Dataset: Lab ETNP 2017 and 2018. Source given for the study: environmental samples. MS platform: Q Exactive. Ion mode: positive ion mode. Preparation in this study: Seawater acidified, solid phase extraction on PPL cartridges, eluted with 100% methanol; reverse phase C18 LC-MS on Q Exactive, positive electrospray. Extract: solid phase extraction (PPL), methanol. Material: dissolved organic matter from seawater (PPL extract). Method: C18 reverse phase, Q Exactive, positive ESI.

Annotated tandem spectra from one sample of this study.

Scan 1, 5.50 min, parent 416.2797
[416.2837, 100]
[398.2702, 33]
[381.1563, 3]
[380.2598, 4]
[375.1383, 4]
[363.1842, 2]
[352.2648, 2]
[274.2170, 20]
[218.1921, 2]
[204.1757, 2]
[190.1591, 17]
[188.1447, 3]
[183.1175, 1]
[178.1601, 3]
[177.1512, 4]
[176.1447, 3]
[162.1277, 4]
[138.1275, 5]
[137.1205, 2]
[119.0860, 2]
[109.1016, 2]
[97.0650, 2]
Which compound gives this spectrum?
Unassigned.

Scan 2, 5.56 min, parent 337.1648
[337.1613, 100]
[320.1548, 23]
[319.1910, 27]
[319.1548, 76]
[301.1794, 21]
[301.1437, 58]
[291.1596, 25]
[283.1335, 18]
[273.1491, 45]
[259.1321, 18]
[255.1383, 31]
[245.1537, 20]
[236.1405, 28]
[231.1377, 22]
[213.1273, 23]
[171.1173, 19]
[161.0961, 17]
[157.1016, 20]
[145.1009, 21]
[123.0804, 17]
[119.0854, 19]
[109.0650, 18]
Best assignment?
No confident match or formula.

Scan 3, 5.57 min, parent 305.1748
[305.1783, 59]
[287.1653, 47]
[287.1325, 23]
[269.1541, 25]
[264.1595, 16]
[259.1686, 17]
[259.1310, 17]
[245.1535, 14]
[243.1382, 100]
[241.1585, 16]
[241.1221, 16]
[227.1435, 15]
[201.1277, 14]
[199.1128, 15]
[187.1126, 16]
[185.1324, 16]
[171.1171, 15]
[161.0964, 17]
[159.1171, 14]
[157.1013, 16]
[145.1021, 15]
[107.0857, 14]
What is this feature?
No confident match or formula.

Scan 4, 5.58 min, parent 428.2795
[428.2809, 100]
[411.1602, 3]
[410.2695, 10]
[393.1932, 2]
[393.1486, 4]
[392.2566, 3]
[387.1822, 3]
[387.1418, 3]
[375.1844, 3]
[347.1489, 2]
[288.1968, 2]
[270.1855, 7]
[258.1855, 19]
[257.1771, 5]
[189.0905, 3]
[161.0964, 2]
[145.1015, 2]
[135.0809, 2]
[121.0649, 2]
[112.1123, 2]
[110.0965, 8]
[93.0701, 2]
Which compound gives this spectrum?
Ion formula probably C26H38NO4+. (p = 0.79).
Peak assignments: 428.2809 precursor; 410.2695 C26H36NO3+ (loss of H2O); 288.1968 C18H26NO2+; 270.1855 C18H24NO+; 258.1855 C17H24NO+; 257.1771 C17H23NO+•; 189.0905 C12H13O2+; 161.0964 C11H13O+; 145.1015 C11H13+; 135.0809 C9H11O+; 121.0649 C8H9O+; 112.1123 C7H14N+; 110.0965 C7H12N+; 93.0701 C7H9+

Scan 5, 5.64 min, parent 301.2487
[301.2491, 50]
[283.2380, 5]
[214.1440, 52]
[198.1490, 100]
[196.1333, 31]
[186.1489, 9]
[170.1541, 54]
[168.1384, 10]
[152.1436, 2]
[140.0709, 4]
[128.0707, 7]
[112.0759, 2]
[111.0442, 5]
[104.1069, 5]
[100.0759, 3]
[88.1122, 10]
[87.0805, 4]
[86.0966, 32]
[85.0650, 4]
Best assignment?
Ion C16H33N2O3+, likely [M+H]+ of C16H32N2O3; structure open. Class: Fatty Acyls. (p = 0.99).
Peak assignments: 301.2491 precursor; 283.2380 C16H31N2O2+ (loss of H2O); 214.1440 C11H20NO3+ (loss of C5H13N); 198.1490 C11H20NO2+; 186.1489 C10H20NO2+; 170.1541 C10H20NO+; 168.1384 C10H18NO+; 128.0707 C6H10NO2+; 111.0442 C6H7O2+; 104.1069 C5H14NO+; 88.1122 C5H14N+; 87.0805 C5H11O+; 86.0966 C5H12N+
Possible structures for C16H32N2O3 [M+H]+ (probability): CCCCCNC(=O)CCCCC(=O)NCCCCCO (in silico): 0.18; none of these: 0.82

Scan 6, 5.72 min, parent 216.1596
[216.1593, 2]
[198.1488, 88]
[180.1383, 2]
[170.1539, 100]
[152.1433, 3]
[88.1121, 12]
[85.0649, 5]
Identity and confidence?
Ion C11H22NO3+, likely [M+H]+ of C11H21NO3; structure open. Class: Fatty Acyls. (p = 1.00).
Peak assignments: 216.1593 precursor; 198.1488 C11H20NO2+ (loss of H2O); 170.1539 C10H20NO+ (loss of CH2O2); 88.1121 C5H14N+; 85.0649 C5H9O+
Possible structures for C11H21NO3 [M+H]+ (probability): 6-oxo-6-(pentylamino)hexanoic acid, CCCCCNC(=O)CCCCC(=O)O: 0.39; 6-(3-methylbutylamino)-6-oxohexanoic acid, CC(C)CCNC(=O)CCCCC(=O)O: 0.19; 6-(2-methylbutylamino)-6-oxohexanoic acid, CCC(C)CNC(=O)CCCCC(=O)O: 0.09; none of these: 0.33

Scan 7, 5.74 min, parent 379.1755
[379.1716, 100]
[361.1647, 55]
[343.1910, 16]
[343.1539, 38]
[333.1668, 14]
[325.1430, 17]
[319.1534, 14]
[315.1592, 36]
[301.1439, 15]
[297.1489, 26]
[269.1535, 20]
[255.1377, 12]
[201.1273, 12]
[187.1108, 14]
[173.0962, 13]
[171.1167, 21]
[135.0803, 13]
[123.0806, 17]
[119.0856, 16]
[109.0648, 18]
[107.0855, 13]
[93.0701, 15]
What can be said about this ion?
No confident match or formula.

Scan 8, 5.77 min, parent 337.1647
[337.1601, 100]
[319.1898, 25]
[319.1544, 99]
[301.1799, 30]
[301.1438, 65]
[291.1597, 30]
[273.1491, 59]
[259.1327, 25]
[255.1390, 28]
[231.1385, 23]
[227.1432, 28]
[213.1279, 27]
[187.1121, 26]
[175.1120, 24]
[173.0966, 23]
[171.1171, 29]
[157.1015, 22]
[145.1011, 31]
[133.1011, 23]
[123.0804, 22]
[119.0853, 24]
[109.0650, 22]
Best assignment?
No confident match or formula.

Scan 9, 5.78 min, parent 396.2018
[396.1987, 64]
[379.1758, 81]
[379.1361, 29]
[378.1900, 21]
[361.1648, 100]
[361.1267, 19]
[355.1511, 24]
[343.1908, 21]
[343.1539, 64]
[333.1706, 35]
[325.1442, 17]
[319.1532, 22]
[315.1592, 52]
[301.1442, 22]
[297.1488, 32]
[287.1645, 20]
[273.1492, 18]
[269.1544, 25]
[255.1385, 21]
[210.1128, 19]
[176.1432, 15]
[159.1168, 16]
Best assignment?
No annotation.

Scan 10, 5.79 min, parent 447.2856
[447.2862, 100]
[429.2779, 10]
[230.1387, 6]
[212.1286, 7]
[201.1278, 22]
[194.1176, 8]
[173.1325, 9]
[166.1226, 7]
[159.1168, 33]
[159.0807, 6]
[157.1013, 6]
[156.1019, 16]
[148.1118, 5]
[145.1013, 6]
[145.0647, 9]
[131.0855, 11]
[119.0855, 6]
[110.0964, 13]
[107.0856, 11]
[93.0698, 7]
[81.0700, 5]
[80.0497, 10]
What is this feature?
Ion formula C25H39N2O5+; adduct and structure open. (p = 0.94).
Peak assignments: 447.2862 precursor; 230.1387 C11H20NO4+; 212.1286 C11H18NO3+; 201.1278 C14H17O+; 194.1176 C11H16NO2+; 173.1325 C13H17+; 166.1226 C10H16NO+; 159.1168 C12H15+; 159.0807 C11H11O+; 157.1013 C12H13+; 156.1019 C8H14NO2+; 148.1118 C10H14N+; 145.1013 C11H13+; 145.0647 C10H9O+; 131.0855 C10H11+; 119.0855 C9H11+; 110.0964 C7H12N+; 107.0856 C8H11+; 93.0698 C7H9+; 81.0700 C6H9+; 80.0497 C5H6N+

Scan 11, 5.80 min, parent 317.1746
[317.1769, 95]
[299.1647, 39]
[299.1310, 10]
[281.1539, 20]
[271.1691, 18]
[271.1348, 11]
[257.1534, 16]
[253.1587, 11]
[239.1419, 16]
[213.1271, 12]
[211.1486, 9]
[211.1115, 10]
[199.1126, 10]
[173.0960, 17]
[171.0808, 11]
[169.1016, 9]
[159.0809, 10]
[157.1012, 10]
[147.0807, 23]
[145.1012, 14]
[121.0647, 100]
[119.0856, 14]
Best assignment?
Not annotated.

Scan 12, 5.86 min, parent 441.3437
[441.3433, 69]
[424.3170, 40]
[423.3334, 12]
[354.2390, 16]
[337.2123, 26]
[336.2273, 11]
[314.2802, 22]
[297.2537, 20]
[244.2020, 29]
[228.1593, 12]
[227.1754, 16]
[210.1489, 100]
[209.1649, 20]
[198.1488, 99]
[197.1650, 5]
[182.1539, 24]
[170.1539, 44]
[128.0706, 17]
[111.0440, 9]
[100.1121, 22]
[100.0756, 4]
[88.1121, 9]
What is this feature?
Ion C23H45N4O4+, likely [M+H]+ of C23H44N4O4; structure open. (p = 0.98).
Peak assignments: 441.3433 precursor; 424.3170 C23H42N3O4+ (loss of NH3); 423.3334 C23H43N4O3+ (loss of H2O); 354.2390 C18H32N3O4+ (loss of C5H13N); 314.2802 C17H36N3O2+; 297.2537 C17H33N2O2+; 244.2020 C12H26N3O2+; 228.1593 C12H22NO3+; 227.1754 C12H23N2O2+; 210.1489 C12H20NO2+; 209.1649 C12H21N2O+; 198.1488 C11H20NO2+; 197.1650 C11H21N2O+; 182.1539 C11H20NO+; 170.1539 C10H20NO+; 128.0706 C6H10NO2+; 111.0440 C6H7O2+; 100.1121 C6H14N+; 88.1121 C5H14N+

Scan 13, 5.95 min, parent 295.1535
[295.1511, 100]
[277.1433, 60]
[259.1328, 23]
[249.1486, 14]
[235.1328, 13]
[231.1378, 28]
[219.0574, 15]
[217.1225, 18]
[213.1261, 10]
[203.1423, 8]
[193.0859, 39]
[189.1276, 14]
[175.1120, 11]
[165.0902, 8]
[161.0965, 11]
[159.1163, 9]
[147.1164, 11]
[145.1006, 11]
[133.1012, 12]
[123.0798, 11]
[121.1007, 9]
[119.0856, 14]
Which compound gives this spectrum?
No annotation.

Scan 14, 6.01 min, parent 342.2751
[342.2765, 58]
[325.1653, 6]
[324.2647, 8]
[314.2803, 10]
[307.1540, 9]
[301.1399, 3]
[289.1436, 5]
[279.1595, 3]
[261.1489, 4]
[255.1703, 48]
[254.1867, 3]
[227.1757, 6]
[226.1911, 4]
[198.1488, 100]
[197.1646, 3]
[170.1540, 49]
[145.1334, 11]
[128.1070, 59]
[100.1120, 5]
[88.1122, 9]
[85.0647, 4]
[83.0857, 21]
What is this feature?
Ion C18H36N3O3+, likely [M+H]+ of C18H35N3O3; structure open. (p = 0.88).
Peak assignments: 342.2765 precursor; 324.2647 C18H34N3O2+ (loss of H2O); 314.2803 C17H36N3O2+ (loss of CO); 255.1703 C13H23N2O3+ (loss of C5H13N); 227.1757 C12H23N2O2+; 226.1911 C12H24N3O+; 198.1488 C11H20NO2+; 170.1540 C10H20NO+; 145.1334 C7H17N2O+; 128.1070 C7H14NO+; 100.1120 C6H14N+; 88.1122 C5H14N+; 83.0857 C6H11+

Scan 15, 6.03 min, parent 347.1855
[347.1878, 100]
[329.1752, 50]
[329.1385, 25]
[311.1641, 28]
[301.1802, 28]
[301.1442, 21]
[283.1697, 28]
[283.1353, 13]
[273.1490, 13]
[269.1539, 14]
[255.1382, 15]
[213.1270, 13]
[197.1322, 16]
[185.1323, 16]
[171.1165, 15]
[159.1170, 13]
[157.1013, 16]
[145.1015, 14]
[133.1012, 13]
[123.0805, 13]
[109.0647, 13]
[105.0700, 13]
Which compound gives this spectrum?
No annotation.

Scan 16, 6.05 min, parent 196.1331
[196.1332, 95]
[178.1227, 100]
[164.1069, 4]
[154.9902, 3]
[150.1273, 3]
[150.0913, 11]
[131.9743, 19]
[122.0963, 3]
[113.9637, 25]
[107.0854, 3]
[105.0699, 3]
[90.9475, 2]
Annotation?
Ion formula C11H18NO2+; adduct and structure open. (p = 0.99).
Peak assignments: 196.1332 precursor; 178.1227 C11H16NO+ (loss of H2O); 150.0913 C9H12NO+ (loss of C2H6O)

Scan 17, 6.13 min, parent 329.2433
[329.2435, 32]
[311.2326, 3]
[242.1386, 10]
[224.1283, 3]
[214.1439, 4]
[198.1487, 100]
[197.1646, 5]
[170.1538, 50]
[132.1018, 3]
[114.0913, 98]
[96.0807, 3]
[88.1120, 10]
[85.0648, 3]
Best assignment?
Ion C17H33N2O4+, likely [M+H]+ of C17H32N2O4; structure open. Class: Fatty Acyls. (p = 1.00).
Peak assignments: 329.2435 precursor; 242.1386 C12H20NO4+ (loss of C5H13N); 198.1487 C11H20NO2+; 197.1646 C11H21N2O+; 170.1538 C10H20NO+; 114.0913 C6H12NO+; 88.1120 C5H14N+
Possible structures for C17H32N2O4 [M+H]+ (probability): CCCCCNC(=O)CCCCC(=O)NCCCCCC(=O)O (in silico): 0.21; none of these: 0.79

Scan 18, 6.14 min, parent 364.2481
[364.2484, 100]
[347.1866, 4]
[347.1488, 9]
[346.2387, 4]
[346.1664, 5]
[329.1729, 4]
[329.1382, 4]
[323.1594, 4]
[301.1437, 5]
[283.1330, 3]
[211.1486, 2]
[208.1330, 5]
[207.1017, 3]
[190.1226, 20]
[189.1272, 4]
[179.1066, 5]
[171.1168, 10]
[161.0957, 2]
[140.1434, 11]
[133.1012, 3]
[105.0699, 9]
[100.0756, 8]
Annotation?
Ion formula probably C21H34NO4+. (p = 0.77).
Peak assignments: 364.2484 precursor; 346.2387 C21H32NO3+ (loss of H2O); 208.1330 C12H18NO2+; 207.1017 C12H15O3+; 190.1226 C12H16NO+; 189.1272 C13H17O+; 179.1066 C11H15O2+; 171.1168 C13H15+; 161.0957 C11H13O+; 140.1434 C9H18N+; 133.1012 C10H13+; 105.0699 C8H9+; 100.0756 C5H10NO+

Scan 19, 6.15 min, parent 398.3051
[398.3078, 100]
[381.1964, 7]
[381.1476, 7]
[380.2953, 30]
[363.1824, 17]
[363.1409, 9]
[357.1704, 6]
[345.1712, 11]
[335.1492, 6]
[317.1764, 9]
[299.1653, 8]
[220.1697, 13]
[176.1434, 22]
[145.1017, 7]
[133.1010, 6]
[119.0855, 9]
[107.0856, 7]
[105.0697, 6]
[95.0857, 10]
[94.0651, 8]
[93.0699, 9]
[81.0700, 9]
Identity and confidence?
Ion formula C26H40NO2+; adduct and structure open. (p = 0.91).
Peak assignments: 398.3078 precursor; 380.2953 C26H38NO+ (loss of H2O); 220.1697 C14H22NO+; 176.1434 C12H18N+; 145.1017 C11H13+; 133.1010 C10H13+; 119.0855 C9H11+; 107.0856 C8H11+; 105.0697 C8H9+; 95.0857 C7H11+; 94.0651 C6H8N+; 93.0699 C7H9+; 81.0700 C6H9+

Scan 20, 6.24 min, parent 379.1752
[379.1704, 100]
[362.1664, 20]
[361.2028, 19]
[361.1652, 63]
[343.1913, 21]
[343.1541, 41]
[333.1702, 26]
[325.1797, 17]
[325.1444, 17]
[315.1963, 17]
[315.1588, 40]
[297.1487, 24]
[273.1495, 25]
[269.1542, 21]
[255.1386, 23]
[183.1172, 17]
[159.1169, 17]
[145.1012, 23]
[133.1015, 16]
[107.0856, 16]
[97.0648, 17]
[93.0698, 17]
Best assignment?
No confident match or formula.

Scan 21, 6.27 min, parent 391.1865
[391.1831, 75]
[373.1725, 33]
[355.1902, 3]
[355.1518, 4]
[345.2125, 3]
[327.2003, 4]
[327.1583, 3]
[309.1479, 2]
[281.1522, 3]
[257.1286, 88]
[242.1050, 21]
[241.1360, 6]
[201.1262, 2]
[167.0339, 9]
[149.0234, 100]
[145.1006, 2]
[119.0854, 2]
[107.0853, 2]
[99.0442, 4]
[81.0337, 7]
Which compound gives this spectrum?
Unassigned.

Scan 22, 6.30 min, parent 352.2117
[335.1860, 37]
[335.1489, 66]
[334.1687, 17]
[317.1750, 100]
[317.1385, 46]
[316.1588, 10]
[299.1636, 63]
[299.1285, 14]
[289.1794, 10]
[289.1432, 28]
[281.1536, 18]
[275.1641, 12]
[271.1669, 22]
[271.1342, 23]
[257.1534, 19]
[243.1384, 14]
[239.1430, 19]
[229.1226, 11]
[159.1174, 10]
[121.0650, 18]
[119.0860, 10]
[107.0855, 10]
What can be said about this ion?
Ion C19H30NO5+, likely [M+NH4]+ of C19H26O5; structure open. (p = 0.96).
Peak assignments: 335.1860 C19H27O5+ (loss of NH3); 317.1750 C19H25O4+ (loss of H2O + NH3); 299.1636 C19H23O3+ (loss of 2 H2O + NH3); 289.1794 C18H25O3+ (loss of CH5NO2); 289.1432 C17H21O4+ (loss of C2H9NO); 281.1536 C19H21O2+ (loss of H9NO3); 275.1641 C17H23O3+ (loss of C2H7NO2); 257.1534 C17H21O2+ (loss of C2H9NO3); 243.1384 C16H19O2+; 239.1430 C17H19O+; 159.1174 C12H15+; 121.0650 C8H9O+; 119.0860 C9H11+; 107.0855 C8H11+

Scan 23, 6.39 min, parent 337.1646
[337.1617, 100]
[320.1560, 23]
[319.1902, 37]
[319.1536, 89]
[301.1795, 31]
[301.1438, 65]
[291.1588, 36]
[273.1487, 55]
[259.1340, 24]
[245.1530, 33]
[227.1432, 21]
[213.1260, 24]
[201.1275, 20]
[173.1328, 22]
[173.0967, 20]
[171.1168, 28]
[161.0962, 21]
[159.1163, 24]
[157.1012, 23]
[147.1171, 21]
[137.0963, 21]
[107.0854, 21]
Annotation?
No confident match or formula.

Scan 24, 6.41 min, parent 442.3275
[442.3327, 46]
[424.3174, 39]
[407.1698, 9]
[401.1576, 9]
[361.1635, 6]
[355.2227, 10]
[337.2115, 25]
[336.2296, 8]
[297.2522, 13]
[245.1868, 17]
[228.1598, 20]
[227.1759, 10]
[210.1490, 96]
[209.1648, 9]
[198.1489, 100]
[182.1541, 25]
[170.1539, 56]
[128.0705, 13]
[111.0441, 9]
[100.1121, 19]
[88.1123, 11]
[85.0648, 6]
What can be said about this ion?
Ion C23H44N3O5+, likely [M+H]+ of C23H43N3O5; structure open. (p = 0.96).
Peak assignments: 442.3327 precursor; 424.3174 C23H42N3O4+ (loss of H2O); 355.2227 C18H31N2O5+ (loss of C5H13N); 245.1868 C12H25N2O3+; 228.1598 C12H22NO3+; 227.1759 C12H23N2O2+; 210.1490 C12H20NO2+; 209.1648 C12H21N2O+; 198.1489 C11H20NO2+; 182.1541 C11H20NO+; 170.1539 C10H20NO+; 128.0705 C6H10NO2+; 111.0441 C6H7O2+; 100.1121 C6H14N+; 88.1123 C5H14N+; 85.0648 C5H9O+

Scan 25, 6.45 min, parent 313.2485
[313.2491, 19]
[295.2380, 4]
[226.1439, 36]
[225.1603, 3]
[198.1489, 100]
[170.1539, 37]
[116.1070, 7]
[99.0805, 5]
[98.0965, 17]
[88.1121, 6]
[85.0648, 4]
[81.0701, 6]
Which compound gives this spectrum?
Ion C17H33N2O3+, likely [M+H]+ of C17H32N2O3; structure open. (p = 0.86).
Peak assignments: 313.2491 precursor; 295.2380 C17H31N2O2+ (loss of H2O); 226.1439 C12H20NO3+ (loss of C5H13N); 198.1489 C11H20NO2+; 170.1539 C10H20NO+; 116.1070 C6H14NO+; 99.0805 C6H11O+; 98.0965 C6H12N+; 88.1121 C5H14N+; 81.0701 C6H9+
Possible structures for C17H32N2O3 [M+H]+ (probability): CCCCCNC(=O)CCCCC(=O)NCCCCCC=O (in silico): 0.11; none of these: 0.89
